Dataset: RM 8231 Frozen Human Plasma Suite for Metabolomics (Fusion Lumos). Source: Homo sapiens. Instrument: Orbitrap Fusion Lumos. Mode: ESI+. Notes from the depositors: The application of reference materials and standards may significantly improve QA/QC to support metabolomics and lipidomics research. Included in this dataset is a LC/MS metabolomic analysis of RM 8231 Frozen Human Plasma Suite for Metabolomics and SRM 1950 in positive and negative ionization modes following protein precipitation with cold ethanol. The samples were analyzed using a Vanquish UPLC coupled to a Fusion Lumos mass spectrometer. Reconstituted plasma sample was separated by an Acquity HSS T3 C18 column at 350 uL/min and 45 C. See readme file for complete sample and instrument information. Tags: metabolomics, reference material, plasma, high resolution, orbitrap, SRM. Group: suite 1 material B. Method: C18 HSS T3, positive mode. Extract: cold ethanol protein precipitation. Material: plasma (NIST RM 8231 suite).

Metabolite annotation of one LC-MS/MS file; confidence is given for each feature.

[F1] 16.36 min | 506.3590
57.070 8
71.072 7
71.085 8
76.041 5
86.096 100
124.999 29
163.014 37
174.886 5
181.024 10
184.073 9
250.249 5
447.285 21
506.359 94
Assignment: Ion formula C26H53NO6P+; adduct and structure open. Likely class: Glycerophospholipids. Confidence 1.00.
Annotated peaks: 57.070: C4H9+; 71.085: C5H11+; 86.096: C5H12N+; 124.999: C2H6O4P+; 163.014: C5H8O4P+; 181.024: C5H10O5P+; 184.073: C5H15NO4P+; 506.359: precursor

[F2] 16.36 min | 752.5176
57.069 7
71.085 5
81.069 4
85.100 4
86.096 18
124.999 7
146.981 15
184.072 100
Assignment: Ion formula C40H76NNaO8P+; adduct and structure open. Likely class: Glycerophospholipids. Another ion of the same compound would help confirm this. Confidence 0.96.
Annotated peaks: 57.069: C4H9+; 71.085: C5H11+; 81.069: C6H9+; 85.100: C6H13+; 86.096: C5H12N+; 146.981: C2H5NaO4P+

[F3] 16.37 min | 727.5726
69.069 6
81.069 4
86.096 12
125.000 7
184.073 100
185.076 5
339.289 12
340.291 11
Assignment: [M+H]+ of SM 36:3;O2, C41H79N2O6P (rule-based lipid annotation).
Annotated peaks: 69.069: C5H9+; 81.069: C6H9+; 86.096: C5H12N+; 125.000: C2H6O4P+; 184.073: C5H15NO4P+

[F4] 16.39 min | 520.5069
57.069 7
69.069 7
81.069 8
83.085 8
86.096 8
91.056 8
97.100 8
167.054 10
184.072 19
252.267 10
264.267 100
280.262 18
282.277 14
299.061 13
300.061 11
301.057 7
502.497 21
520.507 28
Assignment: Lipid: Cer 18:1;O2/16:0 (C34H67NO3, [M+H-H2O]+).
Annotated peaks: 57.069: C4H9+; 69.069: C5H9+; 81.069: C6H9+; 83.085: C6H11+; 97.100: C7H13+; 252.267: C17H34N+; 264.267: C18H34N+; 280.262: C18H34NO+; 282.277: C18H36NO+; 520.507: precursor

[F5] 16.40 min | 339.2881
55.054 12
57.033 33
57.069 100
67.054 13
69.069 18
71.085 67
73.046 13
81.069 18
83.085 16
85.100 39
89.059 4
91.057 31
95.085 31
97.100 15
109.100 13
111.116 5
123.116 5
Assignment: Ion formula C21H39O3+; adduct and structure open. Confidence 1.00.
Annotated peaks: 55.054: C4H7+; 57.033: C3H5O+; 57.069: C4H9+; 67.054: C5H7+; 69.069: C5H9+; 71.085: C5H11+; 81.069: C6H9+; 83.085: C6H11+; 85.100: C6H13+; 95.085: C7H11+; 97.100: C7H13+; 109.100: C8H13+; 111.116: C8H15+; 123.116: C9H15+

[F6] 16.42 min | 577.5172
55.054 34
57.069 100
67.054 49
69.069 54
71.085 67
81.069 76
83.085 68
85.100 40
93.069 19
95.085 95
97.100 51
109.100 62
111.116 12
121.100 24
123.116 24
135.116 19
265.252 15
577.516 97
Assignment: Best ion formula, uncertain: C37H69O4+.
Annotated peaks: 55.054: C4H7+; 57.069: C4H9+; 67.054: C5H7+; 69.069: C5H9+; 71.085: C5H11+; 81.069: C6H9+; 83.085: C6H11+; 85.100: C6H13+; 93.069: C7H9+; 95.085: C7H11+; 97.100: C7H13+; 109.100: C8H13+; 111.116: C8H15+; 121.100: C9H13+; 123.116: C9H15+; 135.116: C10H15+; 265.252: C18H33O+; 577.516: precursor

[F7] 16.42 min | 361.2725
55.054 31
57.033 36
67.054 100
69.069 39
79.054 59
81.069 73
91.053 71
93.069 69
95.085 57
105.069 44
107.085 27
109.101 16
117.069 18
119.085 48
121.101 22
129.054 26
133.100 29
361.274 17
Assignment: Ion formula C23H37O3+; adduct and structure open. Confidence 1.00.
Annotated peaks: 55.054: C4H7+; 57.033: C3H5O+; 67.054: C5H7+; 69.069: C5H9+; 79.054: C6H7+; 81.069: C6H9+; 91.053: C7H7+; 93.069: C7H9+; 95.085: C7H11+; 105.069: C8H9+; 107.085: C8H11+; 109.101: C8H13+; 117.069: C9H9+; 119.085: C9H11+; 121.101: C9H13+; 129.054: C6H9O3+; 133.100: C10H13+; 361.274: precursor

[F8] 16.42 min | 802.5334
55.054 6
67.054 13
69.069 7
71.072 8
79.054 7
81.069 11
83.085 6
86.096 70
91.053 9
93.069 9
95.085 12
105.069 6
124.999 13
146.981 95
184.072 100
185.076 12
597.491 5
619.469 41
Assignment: Ion formula C44H78NNaO8P+; adduct and structure open. Likely class: Glycerophospholipids. Confidence 0.97.
Annotated peaks: 55.054: C4H7+; 67.054: C5H7+; 69.069: C5H9+; 79.054: C6H7+; 81.069: C6H9+; 83.085: C6H11+; 86.096: C5H12N+; 91.053: C7H7+; 93.069: C7H9+; 95.085: C7H11+; 105.069: C8H9+; 146.981: C2H5NaO4P+; 619.469: C41H63O4+

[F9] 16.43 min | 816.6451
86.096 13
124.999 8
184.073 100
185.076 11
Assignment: Fragments are those of a phosphatidylcholine. Mass fits PC 38:1, C46H90NO8P, as [M+H]+.
Annotated peaks: 86.096: C5H12N+; 124.999: C2H6O4P+; 184.073: C5H15NO4P+

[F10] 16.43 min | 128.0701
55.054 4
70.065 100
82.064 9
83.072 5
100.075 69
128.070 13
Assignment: Ion formula C6H10NO2+; adduct and structure open. Confidence 0.99.
Possible structures for C6H9NO2 [M+H]+ (probability): 0.21 5,6,7,7a-tetrahydro-3H-pyrrolo[1,2-c][1,3]oxazol-1-one, O=C1OCN2CCCC12; 0.79 something else
Annotated peaks: 55.054: C4H7+ (C2H3NO2 lost); 70.065: C4H8N+ (C2H2O2 lost); 82.064: C5H8N+ (CH2O2 lost); 100.075: C5H10NO+ (CO lost); 128.070: precursor

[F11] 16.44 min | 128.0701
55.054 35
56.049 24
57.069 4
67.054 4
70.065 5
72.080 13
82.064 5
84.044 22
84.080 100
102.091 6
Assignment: Ion formula C6H10NO2+; adduct and structure open. Confidence 0.99.
Annotated peaks: 55.054: C4H7+ (C2H3NO2 lost); 56.049: C3H6N+ (C3H4O2 lost); 57.069: C4H9+ (C2HNO2 lost); 67.054: C5H7+ (CH3NO2 lost); 70.065: C4H8N+ (C2H2O2 lost); 72.080: C4H10N+ (C2O2 lost); 82.064: C5H8N+ (CH2O2 lost); 84.044: C4H6NO+ (C2H4O lost); 84.080: C5H10N+ (CO2 lost)

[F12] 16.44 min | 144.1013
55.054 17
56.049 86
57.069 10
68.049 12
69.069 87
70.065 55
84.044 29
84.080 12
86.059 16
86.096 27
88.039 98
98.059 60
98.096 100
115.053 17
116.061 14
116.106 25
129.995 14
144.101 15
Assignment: Ion formula C7H14NO2+; adduct and structure open. Confidence 0.99.
Annotated peaks: 55.054: C4H7+ (C3H7NO2 lost); 56.049: C3H6N+ (C4H8O2 lost); 57.069: C4H9+ (C3H5NO2 lost); 68.049: C4H6N+ (C3H8O2 lost); 69.069: C5H9+ (C2H5NO2 lost); 70.065: C4H8N+ (C3H6O2 lost); 84.044: C4H6NO+ (C3H8O lost); 84.080: C5H10N+ (C2H4O2 lost); 86.059: C4H8NO+ (C3H6O lost); 86.096: C5H12N+ (C2H2O2 lost); 88.039: C3H6NO2+ (C4H8 lost); 98.059: C5H8NO+ (C2H6O lost); 98.096: C6H12N+ (CH2O2 lost); 116.106: C6H14NO+ (CO lost); 144.101: precursor

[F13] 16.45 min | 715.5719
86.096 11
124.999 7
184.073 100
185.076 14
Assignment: Level 3: SM 35:2;O2 | C40H79N2O6P | [M+H]+.
Annotated peaks: 86.096: C5H12N+; 124.999: C2H6O4P+; 184.073: C5H15NO4P+

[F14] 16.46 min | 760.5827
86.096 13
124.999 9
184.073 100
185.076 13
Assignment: Fragments are those of a phosphatidylcholine. Mass fits PC 34:1, C42H82NO8P, as [M+H]+. Sum composition; the individual chains are not resolved.
Annotated peaks: 86.096: C5H12N+; 124.999: C2H6O4P+; 184.073: C5H15NO4P+

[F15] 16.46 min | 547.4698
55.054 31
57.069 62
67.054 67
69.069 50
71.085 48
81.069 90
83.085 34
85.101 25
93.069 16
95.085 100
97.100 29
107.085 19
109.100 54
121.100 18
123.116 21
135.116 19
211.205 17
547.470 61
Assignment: Likely formula C35H64O5 ([M+H-H2O]+, ion C35H63O4+). Likely class: Glycerolipids. Confidence 0.93.
Annotated peaks: 55.054: C4H7+; 57.069: C4H9+; 67.054: C5H7+; 69.069: C5H9+; 71.085: C5H11+; 81.069: C6H9+; 83.085: C6H11+; 85.101: C6H13+; 93.069: C7H9+; 95.085: C7H11+; 97.100: C7H13+; 107.085: C8H11+; 109.100: C8H13+; 121.100: C9H13+; 123.116: C9H15+; 135.116: C10H15+; 211.205: C14H27O+; 547.470: precursor

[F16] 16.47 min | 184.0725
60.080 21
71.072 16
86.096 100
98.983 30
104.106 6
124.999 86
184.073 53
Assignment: Ion formula C5H15NO4P+; adduct and structure open. Confidence 1.00.
Annotated peaks: 60.080: C3H10N+; 86.096: C5H12N+ (H3PO4 lost); 98.983: H4O4P+ (C5H11N lost); 104.106: C5H14NO+ (HPO3 lost); 124.999: C2H6O4P+ (C3H9N lost); 184.073: precursor

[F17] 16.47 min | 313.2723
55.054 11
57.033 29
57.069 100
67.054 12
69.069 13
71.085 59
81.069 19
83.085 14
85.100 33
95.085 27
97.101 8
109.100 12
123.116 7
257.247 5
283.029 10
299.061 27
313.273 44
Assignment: [M+H-H2O]+ of MG 16:0, C19H38O4. Confidence 0.91.
Annotated peaks: 55.054: C4H7+; 57.033: C3H5O+; 57.069: C4H9+; 67.054: C5H7+; 69.069: C5H9+; 71.085: C5H11+; 81.069: C6H9+; 83.085: C6H11+; 85.100: C6H13+; 95.085: C7H11+; 97.101: C7H13+; 109.100: C8H13+; 123.116: C9H15+; 313.273: precursor

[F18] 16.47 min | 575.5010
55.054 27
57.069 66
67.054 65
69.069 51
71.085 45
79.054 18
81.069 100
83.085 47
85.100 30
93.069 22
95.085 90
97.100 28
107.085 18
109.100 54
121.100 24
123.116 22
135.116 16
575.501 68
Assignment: Likely formula C37H68O5 ([M+H-H2O]+, ion C37H67O4+). Likely class: Glycerolipids. Confidence 0.95.
Annotated peaks: 55.054: C4H7+; 57.069: C4H9+; 67.054: C5H7+; 69.069: C5H9+; 71.085: C5H11+; 79.054: C6H7+; 81.069: C6H9+; 83.085: C6H11+; 85.100: C6H13+; 93.069: C7H9+; 95.085: C7H11+; 97.100: C7H13+; 107.085: C8H11+; 109.100: C8H13+; 121.100: C9H13+; 123.116: C9H15+; 135.116: C10H15+; 575.501: precursor

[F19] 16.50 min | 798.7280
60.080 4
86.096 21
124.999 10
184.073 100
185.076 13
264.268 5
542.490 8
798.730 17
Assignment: Unassigned.

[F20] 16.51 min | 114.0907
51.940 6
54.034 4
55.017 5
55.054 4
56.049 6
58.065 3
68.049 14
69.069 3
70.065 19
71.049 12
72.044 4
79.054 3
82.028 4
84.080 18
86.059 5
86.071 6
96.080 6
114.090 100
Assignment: Ion formula C6H12NO+; adduct and structure open. Confidence 1.00.
Annotated peaks: 54.034: C3H4N+ (C3H8O lost); 55.017: C3H3O+ (C3H9N lost); 55.054: C4H7+ (C2H5NO lost); 56.049: C3H6N+ (C3H6O lost); 58.065: C3H8N+ (C3H4O lost); 68.049: C4H6N+ (C2H6O lost); 69.069: C5H9+ (CH3NO lost); 70.065: C4H8N+ (C2H4O lost); 71.049: C4H7O+ (C2H5N lost); 72.044: C3H6NO+ (C3H6 lost); 79.054: C6H7+ (H2O + NH3 lost); 84.080: C5H10N+ (CH2O lost); 86.059: C4H8NO+ (C2H4 lost); 96.080: C6H10N+ (H2O lost); 114.090: precursor

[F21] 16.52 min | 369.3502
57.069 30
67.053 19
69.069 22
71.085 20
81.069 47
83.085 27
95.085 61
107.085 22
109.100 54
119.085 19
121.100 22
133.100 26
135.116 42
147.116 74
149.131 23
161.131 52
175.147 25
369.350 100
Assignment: Ion formula C27H45+; adduct and structure open. Likely class: Steroids and steroid derivatives. Confidence 1.00.
Annotated peaks: 57.069: C4H9+; 67.053: C5H7+; 69.069: C5H9+; 71.085: C5H11+; 81.069: C6H9+; 83.085: C6H11+; 95.085: C7H11+; 107.085: C8H11+; 109.100: C8H13+; 119.085: C9H11+; 121.100: C9H13+; 133.100: C10H13+; 135.116: C10H15+; 147.116: C11H15+; 149.131: C11H17+; 161.131: C12H17+; 175.147: C13H19+; 369.350: precursor

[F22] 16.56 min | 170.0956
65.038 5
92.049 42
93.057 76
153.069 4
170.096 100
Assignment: Ion formula C12H12N+; adduct and structure open. Likely class: Benzene and substituted derivatives. Confidence 1.00.
Annotated peaks: 65.038: C5H5+; 92.049: C6H6N+ (C6H6 lost); 93.057: C6H7N+•; 153.069: C12H9+ (NH3 lost); 170.096: precursor

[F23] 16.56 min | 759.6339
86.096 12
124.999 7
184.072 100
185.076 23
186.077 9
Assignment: [M+H]+ of SM 38:1;O2, C43H87N2O6P (rule-based lipid annotation).
Annotated peaks: 86.096: C5H12N+; 124.999: C2H6O4P+; 184.072: C5H15NO4P+

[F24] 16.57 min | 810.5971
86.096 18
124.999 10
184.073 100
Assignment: phosphatidylcholine; PC 38:4; C46H84NO8P; [M+H]+.
Annotated peaks: 86.096: C5H12N+; 124.999: C2H6O4P+; 184.073: C5H15NO4P+

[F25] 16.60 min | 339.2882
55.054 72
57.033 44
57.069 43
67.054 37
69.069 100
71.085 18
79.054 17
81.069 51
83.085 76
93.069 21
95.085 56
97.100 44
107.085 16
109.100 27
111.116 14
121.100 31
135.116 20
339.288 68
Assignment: Likely formula C21H40O4 ([M+H-H2O]+, ion C21H39O3+). Likely class: Glycerolipids. Confidence 0.98.
Annotated peaks: 55.054: C4H7+; 57.033: C3H5O+; 57.069: C4H9+; 67.054: C5H7+; 69.069: C5H9+; 71.085: C5H11+; 79.054: C6H7+; 81.069: C6H9+; 83.085: C6H11+; 93.069: C7H9+; 95.085: C7H11+; 97.100: C7H13+; 107.085: C8H11+; 109.100: C8H13+; 111.116: C8H15+; 121.100: C9H13+; 135.116: C10H15+; 339.288: precursor

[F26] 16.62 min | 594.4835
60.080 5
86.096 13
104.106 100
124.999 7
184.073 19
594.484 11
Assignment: Ion formula C32H69NO6P+; adduct and structure open. Likely class: Glycerophospholipids. Confidence 1.00.
Annotated peaks: 60.080: C3H10N+; 86.096: C5H12N+; 104.106: C5H14NO+; 124.999: C2H6O4P+; 184.073: C5H15NO4P+; 594.484: precursor

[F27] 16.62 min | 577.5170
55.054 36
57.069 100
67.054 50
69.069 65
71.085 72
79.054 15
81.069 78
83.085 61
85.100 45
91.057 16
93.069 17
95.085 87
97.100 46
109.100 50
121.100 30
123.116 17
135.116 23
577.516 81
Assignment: Best ion formula, uncertain: C37H69O4+.
Annotated peaks: 55.054: C4H7+; 57.069: C4H9+; 67.054: C5H7+; 69.069: C5H9+; 71.085: C5H11+; 79.054: C6H7+; 81.069: C6H9+; 83.085: C6H11+; 85.100: C6H13+; 93.069: C7H9+; 95.085: C7H11+; 97.100: C7H13+; 109.100: C8H13+; 121.100: C9H13+; 123.116: C9H15+; 135.116: C10H15+; 577.516: precursor

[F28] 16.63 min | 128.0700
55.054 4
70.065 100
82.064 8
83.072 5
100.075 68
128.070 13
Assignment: Ion formula C6H10NO2+; adduct and structure open. Confidence 0.99.
Possible structures for C6H9NO2 [M+H]+ (probability): 0.21 5,6,7,7a-tetrahydro-3H-pyrrolo[1,2-c][1,3]oxazol-1-one, O=C1OCN2CCCC12; 0.79 something else
Annotated peaks: 55.054: C4H7+ (C2H3NO2 lost); 70.065: C4H8N+ (C2H2O2 lost); 82.064: C5H8N+ (CH2O2 lost); 100.075: C5H10NO+ (CO lost); 128.070: precursor

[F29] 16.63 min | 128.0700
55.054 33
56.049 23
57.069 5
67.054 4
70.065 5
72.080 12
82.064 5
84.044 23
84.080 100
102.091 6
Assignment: Ion formula C6H10NO2+; adduct and structure open. Confidence 0.99.
Annotated peaks: 55.054: C4H7+ (C2H3NO2 lost); 56.049: C3H6N+ (C3H4O2 lost); 57.069: C4H9+ (C2HNO2 lost); 67.054: C5H7+ (CH3NO2 lost); 70.065: C4H8N+ (C2H2O2 lost); 72.080: C4H10N+ (C2O2 lost); 82.064: C5H8N+ (CH2O2 lost); 84.044: C4H6NO+ (C2H4O lost); 84.080: C5H10N+ (CO2 lost)
